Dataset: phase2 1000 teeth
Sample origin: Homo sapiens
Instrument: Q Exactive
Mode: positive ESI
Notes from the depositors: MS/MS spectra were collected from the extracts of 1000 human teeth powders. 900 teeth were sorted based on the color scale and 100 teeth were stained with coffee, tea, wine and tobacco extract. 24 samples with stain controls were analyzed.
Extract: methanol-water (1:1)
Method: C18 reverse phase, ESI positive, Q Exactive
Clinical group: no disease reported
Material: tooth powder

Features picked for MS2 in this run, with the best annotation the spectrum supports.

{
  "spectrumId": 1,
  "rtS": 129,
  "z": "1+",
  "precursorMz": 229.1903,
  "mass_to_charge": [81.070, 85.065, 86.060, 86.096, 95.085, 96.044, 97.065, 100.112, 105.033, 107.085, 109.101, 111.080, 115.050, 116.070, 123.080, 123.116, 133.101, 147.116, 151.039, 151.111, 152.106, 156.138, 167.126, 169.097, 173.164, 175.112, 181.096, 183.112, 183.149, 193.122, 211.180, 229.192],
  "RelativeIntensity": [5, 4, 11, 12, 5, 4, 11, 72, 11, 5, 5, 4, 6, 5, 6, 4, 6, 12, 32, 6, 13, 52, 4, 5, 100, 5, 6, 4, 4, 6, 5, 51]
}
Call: Composition C12H25N2O2+; not identified further. Likely class: Carboxylic acids and derivatives.
Assigned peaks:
- 81.070: C6H9+
- 85.065: C5H9O+
- 86.060: C4H8NO+
- 86.096: C5H12N+
- 95.085: C7H11+
- 96.044: C5H6NO+
- 97.065: C6H9O+
- 100.112: C6H14N+
- 105.033: C7H5O+
- 107.085: C8H11+
- 109.101: C8H13+
- 111.080: C7H11O+
- 115.050: C4H7N2O2+
- 116.070: C5H10NO2+
- 123.080: C8H11O+
- 123.116: C9H15+
- 133.101: C10H13+ (loss of C2H12N2O2)
- 147.116: C11H15+ (loss of CH10N2O2)
- 151.111: C10H15O+ (loss of C2H10N2O)
- 152.106: C9H14NO+ (loss of C3H11NO)
- 156.138: C9H18NO+ (loss of C3H7NO)
- 173.164: C9H21N2O+ (loss of C3H4O)
- 183.149: C10H19N2O+ (loss of C2H6O)
- 211.180: C12H23N2O+ (loss of H2O)
- 229.192: precursor

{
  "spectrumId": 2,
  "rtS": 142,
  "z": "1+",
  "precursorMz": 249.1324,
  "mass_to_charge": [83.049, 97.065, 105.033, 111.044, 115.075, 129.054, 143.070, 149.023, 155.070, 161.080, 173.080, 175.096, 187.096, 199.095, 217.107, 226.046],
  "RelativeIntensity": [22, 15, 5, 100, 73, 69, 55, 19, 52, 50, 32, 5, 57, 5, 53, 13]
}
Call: C11H21O6+; most likely C11H20O6 as [M+H]+. No structure assigned.
Ranked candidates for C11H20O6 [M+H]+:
- 13% 6-O-[2-(2-hydroxyethoxy)ethyl] 1-O-methyl hexanedioate, COC(=O)CCCCC(=O)OCCOCCO (in silico)
- 4% O=C(O)CCCCCC(=O)OCCOCCO (in silico)
- 83% not listed
Assigned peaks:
- 83.049: C5H7O+
- 97.065: C6H9O+
- 105.033: C7H5O+
- 111.044: C6H7O2+
- 115.075: C6H11O2+
- 129.054: C6H9O3+
- 143.070: C7H11O3+
- 155.070: C8H11O3+ (loss of C3H10O3)
- 161.080: C7H13O4+ (loss of C4H8O2)
- 173.080: C8H13O4+ (loss of C3H8O2)
- 175.096: C8H15O4+ (loss of C3H6O2)
- 187.096: C9H15O4+ (loss of C2H6O2)
- 199.095: C10H15O4+ (loss of CH6O2)
- 217.107: C10H17O5+ (loss of CH4O)

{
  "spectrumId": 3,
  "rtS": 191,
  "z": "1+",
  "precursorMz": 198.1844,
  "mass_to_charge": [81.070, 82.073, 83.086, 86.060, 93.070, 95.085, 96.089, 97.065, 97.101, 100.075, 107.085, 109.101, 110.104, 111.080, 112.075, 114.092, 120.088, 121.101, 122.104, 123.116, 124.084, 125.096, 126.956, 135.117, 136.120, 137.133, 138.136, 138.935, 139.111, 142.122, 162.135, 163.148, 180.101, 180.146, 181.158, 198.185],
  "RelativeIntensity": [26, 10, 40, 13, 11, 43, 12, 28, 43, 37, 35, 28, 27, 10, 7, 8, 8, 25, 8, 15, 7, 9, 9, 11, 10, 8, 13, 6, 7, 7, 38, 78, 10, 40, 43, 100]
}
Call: Composition C12H24NO+; not identified further.
Assigned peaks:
- 81.070: C6H9+
- 83.086: C6H11+
- 86.060: C4H8NO+
- 93.070: C7H9+
- 95.085: C7H11+
- 97.065: C6H9O+
- 97.101: C7H13+
- 100.075: C5H10NO+ (loss of C7H14)
- 107.085: C8H11+ (loss of C4H13NO)
- 109.101: C8H13+ (loss of C4H11NO)
- 111.080: C7H11O+ (loss of C5H13N)
- 112.075: C6H10NO+ (loss of C6H14)
- 114.092: C6H12NO+ (loss of C6H12)
- 121.101: C9H13+ (loss of C3H11NO)
- 123.116: C9H15+ (loss of C3H9NO)
- 125.096: C8H13O+ (loss of C4H11N)
- 135.117: C10H15+ (loss of C2H9NO)
- 137.133: C10H17+ (loss of C2H7NO)
- 139.111: C9H15O+ (loss of C3H9N)
- 142.122: C8H16NO+ (loss of C4H8)
- 163.148: C12H19+ (loss of H2O + NH3)
- 181.158: C12H21O+ (loss of NH3)
- 198.185: precursor

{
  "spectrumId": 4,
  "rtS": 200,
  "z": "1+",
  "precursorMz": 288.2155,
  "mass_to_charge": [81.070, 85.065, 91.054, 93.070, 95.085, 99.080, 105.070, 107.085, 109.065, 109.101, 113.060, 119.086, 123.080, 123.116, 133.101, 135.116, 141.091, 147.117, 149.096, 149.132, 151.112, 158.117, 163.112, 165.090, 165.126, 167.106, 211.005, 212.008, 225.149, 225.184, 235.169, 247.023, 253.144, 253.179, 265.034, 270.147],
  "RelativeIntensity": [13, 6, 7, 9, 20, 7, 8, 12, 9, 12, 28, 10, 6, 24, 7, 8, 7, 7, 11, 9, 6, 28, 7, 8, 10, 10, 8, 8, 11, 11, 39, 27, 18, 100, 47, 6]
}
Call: Composition C15H30NO4+; not identified further.
Assigned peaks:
- 81.070: C6H9+
- 85.065: C5H9O+
- 91.054: C7H7+
- 93.070: C7H9+
- 95.085: C7H11+
- 99.080: C6H11O+
- 105.070: C8H9+
- 107.085: C8H11+
- 109.065: C7H9O+
- 109.101: C8H13+
- 113.060: C6H9O2+
- 119.086: C9H11+
- 123.080: C8H11O+
- 123.116: C9H15+
- 133.101: C10H13+
- 135.116: C10H15+
- 141.091: C8H13O2+
- 147.117: C11H15+
- 149.096: C10H13O+
- 149.132: C11H17+
- 151.112: C10H15O+
- 158.117: C8H16NO2+
- 225.149: C13H21O3+ (loss of C2H9NO)
- 225.184: C14H25O2+ (loss of CH5NO2)
- 235.169: C15H23O2+ (loss of 2 H2O + NH3)
- 253.179: C15H25O3+ (loss of H2O + NH3)

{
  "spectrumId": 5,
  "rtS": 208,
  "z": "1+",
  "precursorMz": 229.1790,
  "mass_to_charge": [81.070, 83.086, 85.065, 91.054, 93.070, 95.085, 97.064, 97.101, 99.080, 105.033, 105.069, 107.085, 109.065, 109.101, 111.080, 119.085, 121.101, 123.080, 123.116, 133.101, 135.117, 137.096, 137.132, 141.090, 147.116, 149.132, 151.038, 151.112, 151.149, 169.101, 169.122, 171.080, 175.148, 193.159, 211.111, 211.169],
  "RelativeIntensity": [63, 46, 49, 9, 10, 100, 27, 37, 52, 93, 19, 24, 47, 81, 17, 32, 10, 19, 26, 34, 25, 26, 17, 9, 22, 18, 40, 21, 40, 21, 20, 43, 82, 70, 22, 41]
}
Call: Composition C13H25O3+; not identified further.
Assigned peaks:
- 81.070: C6H9+
- 83.086: C6H11+
- 85.065: C5H9O+
- 91.054: C7H7+
- 93.070: C7H9+
- 95.085: C7H11+
- 97.064: C6H9O+
- 97.101: C7H13+
- 99.080: C6H11O+
- 105.069: C8H9+
- 107.085: C8H11+
- 109.065: C7H9O+
- 109.101: C8H13+
- 111.080: C7H11O+
- 119.085: C9H11+
- 121.101: C9H13+
- 123.080: C8H11O+
- 123.116: C9H15+
- 133.101: C10H13+ (loss of C3H12O3)
- 135.117: C10H15+ (loss of C3H10O3)
- 137.132: C10H17+ (loss of C3H8O3)
- 141.090: C8H13O2+ (loss of C5H12O)
- 147.116: C11H15+ (loss of C2H10O3)
- 149.132: C11H17+ (loss of C2H8O3)
- 151.112: C10H15O+ (loss of C3H10O2)
- 151.149: C11H19+ (loss of C2H6O3)
- 169.122: C10H17O2+ (loss of C3H8O)
- 175.148: C13H19+ (loss of 3 H2O)
- 193.159: C13H21O+ (loss of 2 H2O)
- 211.169: C13H23O2+ (loss of H2O)
